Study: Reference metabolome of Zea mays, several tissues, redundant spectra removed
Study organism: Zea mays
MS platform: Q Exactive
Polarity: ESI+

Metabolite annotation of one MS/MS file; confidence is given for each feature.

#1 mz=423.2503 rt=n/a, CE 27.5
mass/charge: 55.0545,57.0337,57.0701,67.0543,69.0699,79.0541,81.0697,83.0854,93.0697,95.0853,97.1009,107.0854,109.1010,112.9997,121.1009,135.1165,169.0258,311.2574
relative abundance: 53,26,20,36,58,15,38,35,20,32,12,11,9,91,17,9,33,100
ann: C4H7+,C3H5O+,C4H9+,C5H7+,C5H9+,C6H7+,C6H9+,C6H11+,C7H9+,C7H11+,C7H13+,C8H11+,C8H13+,CH6O4P+,C9H13+,C10H15+,C4H10O5P+,C19H35O3+
Assignment: Ion C20H40O7P+, likely [M+H]+ of C20H39O7P; structure open. Class: Glycerophospholipids. Confidence 0.96.
Ranked candidates for C20H39O7P [M+H]+: CCCCCCC=CCCCCCCCC(=O)OCC(O)COP(=O)(O)OC (in silico): 18%; none of these: 82%

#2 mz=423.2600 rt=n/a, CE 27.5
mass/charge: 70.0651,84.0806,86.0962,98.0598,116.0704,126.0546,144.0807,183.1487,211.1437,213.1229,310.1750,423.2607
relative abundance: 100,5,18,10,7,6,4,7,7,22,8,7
ann: C4H8N+,C5H10N+,C5H12N+,C5H8NO+,C5H10NO2+,C6H8NO2+,C10H10N+,C10H19N2O+,C11H19N2O2+,C10H17N2O3+,C15H24N3O4+,precursor
Assignment: Ion C21H35N4O5+, likely [M+H]+ of C21H34N4O5; structure open. Confidence 0.96.
Ranked candidates for C21H34N4O5 [M+H]+: CC(C)CC(NC(=O)C1CCCN1)C(=O)N1CCCC1C(=O)N1CCCC1C(=O)O (in silico): 7%; CCC(C)C(NC(=O)C1CCCN1)C(=O)N1CCCC1C(=O)N1CCCC1C(=O)O (in silico): 6%; none of these: 87%

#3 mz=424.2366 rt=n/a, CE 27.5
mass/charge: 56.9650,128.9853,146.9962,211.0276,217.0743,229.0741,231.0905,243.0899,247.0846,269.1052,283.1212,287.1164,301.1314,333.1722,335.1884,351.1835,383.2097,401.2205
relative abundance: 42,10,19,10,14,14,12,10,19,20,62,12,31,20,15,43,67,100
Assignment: Unassigned.

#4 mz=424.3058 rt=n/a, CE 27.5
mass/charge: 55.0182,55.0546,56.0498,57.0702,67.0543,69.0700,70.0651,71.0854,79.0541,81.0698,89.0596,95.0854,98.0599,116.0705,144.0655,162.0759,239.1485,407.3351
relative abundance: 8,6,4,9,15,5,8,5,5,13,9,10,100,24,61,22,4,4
ann: C3H3O+,C4H7+,C3H6N+,C4H9+,C5H7+,C5H9+,C4H8N+,C5H11+,C6H7+,C6H9+,-,C7H11+,C5H8NO+,C5H10NO2+,C6H10NO3+,C6H12NO4+,-,-
Assignment: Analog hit: FA 19:1 amide of aminoadipate | [M+H]+ | delta -16.0313 | -CH4. Ion C24H42NO5+, neutral C24H41NO5.

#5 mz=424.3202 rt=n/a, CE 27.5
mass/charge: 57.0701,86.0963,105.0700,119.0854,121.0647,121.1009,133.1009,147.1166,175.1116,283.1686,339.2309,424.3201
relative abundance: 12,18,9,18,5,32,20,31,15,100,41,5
ann: C4H9+,C5H12N+,C8H9+,C9H11+,C8H9O+,C9H13+,C10H13+,C11H15+,C12H15O+,C19H23O2+,C23H31O2+ (C5H11N lost),precursor
Assignment: Ion C28H42NO2+, likely [M+H]+ of C28H41NO2; structure open. Confidence 0.93.
Ranked candidates for C28H41NO2 [M+H]+: Cc1cc(C(c2cc(C)cc(C(C)(C)C)c2O)N2CCCCC2)c(O)c(C(C)(C)C)c1 (in silico): 15%; none of these: 85%

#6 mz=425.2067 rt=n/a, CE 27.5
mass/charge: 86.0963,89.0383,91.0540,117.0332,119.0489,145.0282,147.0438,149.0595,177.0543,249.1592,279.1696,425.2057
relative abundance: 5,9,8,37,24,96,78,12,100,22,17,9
ann: C5H12N+,C7H5+,C7H7+,C8H5O+,C8H7O+,C9H5O2+,C9H7O2+,C9H9O2+,C10H9O3+,C14H21N2O2+,C15H23N2O3+,precursor
Assignment: Ion C24H29N2O5+, likely [M+H]+ of C24H28N2O5; structure open. Class: Cinnamic acids and derivatives. Confidence 0.97.
Ranked candidates for C24H28N2O5 [M+H]+: COc1cc(C=CC(=O)NCCCCCNC(=O)C=Cc2ccc(O)cc2)ccc1O (in silico): 22%; none of these: 78%

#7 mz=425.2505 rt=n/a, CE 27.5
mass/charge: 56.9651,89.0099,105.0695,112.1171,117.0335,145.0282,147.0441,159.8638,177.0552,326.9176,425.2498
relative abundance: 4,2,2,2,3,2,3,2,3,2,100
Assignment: No confident match or formula.

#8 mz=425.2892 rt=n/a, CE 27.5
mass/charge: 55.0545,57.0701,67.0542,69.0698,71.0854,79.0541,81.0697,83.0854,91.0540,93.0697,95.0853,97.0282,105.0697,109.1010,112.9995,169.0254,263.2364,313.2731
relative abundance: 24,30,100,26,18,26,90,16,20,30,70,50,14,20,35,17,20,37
ann: C4H7+,C4H9+,C5H7+,C5H9+,C5H11+,C6H7+,C6H9+,C6H11+,C7H7+,C7H9+,C7H11+,C5H5O2+,C8H9+,C8H13+,-,-,C18H31O+,C19H37O3+
Assignment: Ion formula C24H41O6+; adduct and structure open. Confidence 1.00.

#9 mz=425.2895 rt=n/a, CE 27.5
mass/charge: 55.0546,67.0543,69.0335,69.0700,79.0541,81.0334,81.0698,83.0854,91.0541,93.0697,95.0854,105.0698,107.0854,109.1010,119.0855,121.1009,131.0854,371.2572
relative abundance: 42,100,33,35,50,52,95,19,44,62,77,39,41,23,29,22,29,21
ann: C4H7+,C5H7+,C4H5O+,C5H9+,C6H7+,C5H5O+,C6H9+,C6H11+,C7H7+,C7H9+,C7H11+,C8H9+,C8H11+,C8H13+,C9H11+,C9H13+,C10H11+,C24H35O3+ (3 H2O lost)
Assignment: Ion formula C24H41O6+; adduct and structure open. Confidence 1.00.

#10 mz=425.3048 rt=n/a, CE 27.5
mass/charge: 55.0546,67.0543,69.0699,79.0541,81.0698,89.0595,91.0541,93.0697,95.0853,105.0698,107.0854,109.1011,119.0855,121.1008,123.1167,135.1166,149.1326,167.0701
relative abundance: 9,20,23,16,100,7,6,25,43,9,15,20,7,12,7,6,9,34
ann: C4H7+,C5H7+,C5H9+,C6H7+,C6H9+,-,C7H7+,C7H9+,C7H11+,C8H9+,C8H11+,C8H13+,C9H11+,C9H13+,C9H15+,C10H15+,C11H17+,C9H11O3+
Assignment: Ion formula C28H41O3+; adduct and structure open. Class: Prenol lipids. Confidence 1.00.

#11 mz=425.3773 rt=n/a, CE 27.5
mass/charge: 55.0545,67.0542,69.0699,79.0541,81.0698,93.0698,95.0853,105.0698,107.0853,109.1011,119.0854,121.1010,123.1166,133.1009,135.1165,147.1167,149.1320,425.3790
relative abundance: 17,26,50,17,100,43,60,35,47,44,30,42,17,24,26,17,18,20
ann: C4H7+,C5H7+,C5H9+,C6H7+,C6H9+,C7H9+,C7H11+,C8H9+,C8H11+,C8H13+,C9H11+,C9H13+,C9H15+,C10H13+,C10H15+,C11H15+,C11H17+,precursor
Assignment: Ion formula C30H49O+; adduct and structure open. Confidence 1.00.

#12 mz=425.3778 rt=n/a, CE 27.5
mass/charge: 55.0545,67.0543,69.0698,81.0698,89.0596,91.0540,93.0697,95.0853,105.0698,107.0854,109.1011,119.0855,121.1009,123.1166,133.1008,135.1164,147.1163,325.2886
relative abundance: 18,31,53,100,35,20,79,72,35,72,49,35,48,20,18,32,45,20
ann: C4H7+,C5H7+,C5H9+,C6H9+,-,C7H7+,C7H9+,C7H11+,C8H9+,C8H11+,C8H13+,C9H11+,C9H13+,C9H15+,C10H13+,C10H15+,C11H15+,C24H37+
Assignment: Ion formula C30H49O+; adduct and structure open. Confidence 1.00.

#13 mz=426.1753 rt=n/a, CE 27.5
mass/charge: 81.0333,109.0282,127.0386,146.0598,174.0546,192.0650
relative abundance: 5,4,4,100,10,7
ann: C5H5O+,C6H5O2+,-,-,C10H8NO2+,C10H10NO3+
Assignment: Precursor ion composition C20H28NO9+; no structure assigned.

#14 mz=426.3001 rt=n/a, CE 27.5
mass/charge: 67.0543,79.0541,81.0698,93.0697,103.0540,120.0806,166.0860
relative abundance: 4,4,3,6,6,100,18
ann: -,-,-,C7H9+,C8H7+,C8H10N+,C9H12NO2+
Assignment: Ion C27H40NO3+, likely [M+H]+ of C27H39NO3; structure open. Confidence 0.97.

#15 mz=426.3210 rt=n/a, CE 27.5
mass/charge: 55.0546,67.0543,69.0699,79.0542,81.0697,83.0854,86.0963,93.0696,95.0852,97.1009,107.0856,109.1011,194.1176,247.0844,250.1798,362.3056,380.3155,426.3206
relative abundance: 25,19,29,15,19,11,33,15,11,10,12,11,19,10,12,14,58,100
ann: C4H7+,C5H7+,C5H9+,C6H7+,C6H9+,C6H11+,C5H12N+,C7H9+,C7H11+,C7H13+,C8H11+,C8H13+,C11H16NO2+,-,C15H24NO2+,C23H40NO2+ (CH2O2 + H2O lost),C23H42NO3+ (CH2O2 lost),precursor
Assignment: Ion C24H44NO5+, likely [M+H]+ of C24H43NO5; structure open. Confidence 0.86.

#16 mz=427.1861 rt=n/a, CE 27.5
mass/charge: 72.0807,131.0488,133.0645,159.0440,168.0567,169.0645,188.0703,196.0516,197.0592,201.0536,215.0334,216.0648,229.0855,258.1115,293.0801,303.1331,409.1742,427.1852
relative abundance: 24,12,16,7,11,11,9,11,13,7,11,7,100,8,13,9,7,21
ann: C4H10N+,C9H7O+,C9H9O+,C10H7O2+,C12H8O+•,C12H9O+,C11H10NO2+,C13H8O2+•,C13H9O2+,C12H9O3+,C12H7O4+,C12H10NO3+,C14H13O3+,C15H16NO3+,C18H13O4+,C16H19N2O4+,C23H25N2O5+ (H2O lost),precursor
Assignment: Ion C23H27N2O6+, likely [M+H]+ of C23H26N2O6; structure open. Confidence 0.83.

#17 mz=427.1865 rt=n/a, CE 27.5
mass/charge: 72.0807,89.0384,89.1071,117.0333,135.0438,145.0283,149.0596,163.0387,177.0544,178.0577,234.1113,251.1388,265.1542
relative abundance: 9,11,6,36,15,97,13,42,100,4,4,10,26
ann: C4H10N+,C7H5+,C4H13N2+,C8H5O+,C8H7O2+,C9H5O2+,C9H9O2+,C9H7O3+,C10H9O3+,-,-,C13H19N2O3+,C14H21N2O3+
Assignment: Ion C23H27N2O6+, likely [M+H]+ of C23H26N2O6; structure open. Class: Phenols. Confidence 0.97.
Ranked candidates for C23H26N2O6 [M+H]+: COc1cc(C=CC(=O)NCCCCNC(=O)C=Cc2ccc(O)c(O)c2)ccc1O (in silico): 20%; none of these: 80%

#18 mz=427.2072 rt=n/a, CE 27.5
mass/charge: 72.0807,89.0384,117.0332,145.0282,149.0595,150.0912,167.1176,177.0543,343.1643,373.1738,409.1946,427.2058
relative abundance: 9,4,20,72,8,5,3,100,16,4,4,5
ann: C4H10N+,-,C8H5O+,C9H5O2+,C9H9O2+,C9H12NO+,-,C10H9O3+,C19H23N2O4+ (CH8O4 lost),-,-,precursor
Assignment: Ion C20H31N2O8+, likely [M+H]+ of C20H30N2O8; structure open. Class: Cinnamic acids and derivatives. Confidence 0.92.
Ranked candidates for C20H30N2O8 [M+H]+: COc1cc(C=CC(=O)NCCCCNCC(=O)C(O)C(O)C(O)CO)ccc1O (in silico): 21%; none of these: 79%

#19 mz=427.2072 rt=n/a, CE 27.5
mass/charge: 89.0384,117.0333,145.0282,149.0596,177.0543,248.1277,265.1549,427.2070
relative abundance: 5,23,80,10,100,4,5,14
ann: C7H5+,C8H5O+,C9H5O2+,C9H9O2+,C10H9O3+,-,C14H21N2O3+,precursor
Assignment: Ion C20H31N2O8+, likely [M+H]+ of C20H30N2O8; structure open. Class: Cinnamic acids and derivatives. Confidence 0.91.
Ranked candidates for C20H30N2O8 [M+H]+: COc1cc(C=CC(=O)NCCCCNCC(=O)C(O)C(O)C(O)CO)ccc1O (in silico): 21%; none of these: 79%

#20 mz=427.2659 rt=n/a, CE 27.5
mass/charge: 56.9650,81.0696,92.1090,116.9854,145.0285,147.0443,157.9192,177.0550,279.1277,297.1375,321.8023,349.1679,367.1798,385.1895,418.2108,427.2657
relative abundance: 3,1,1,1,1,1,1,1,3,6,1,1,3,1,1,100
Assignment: Unassigned.
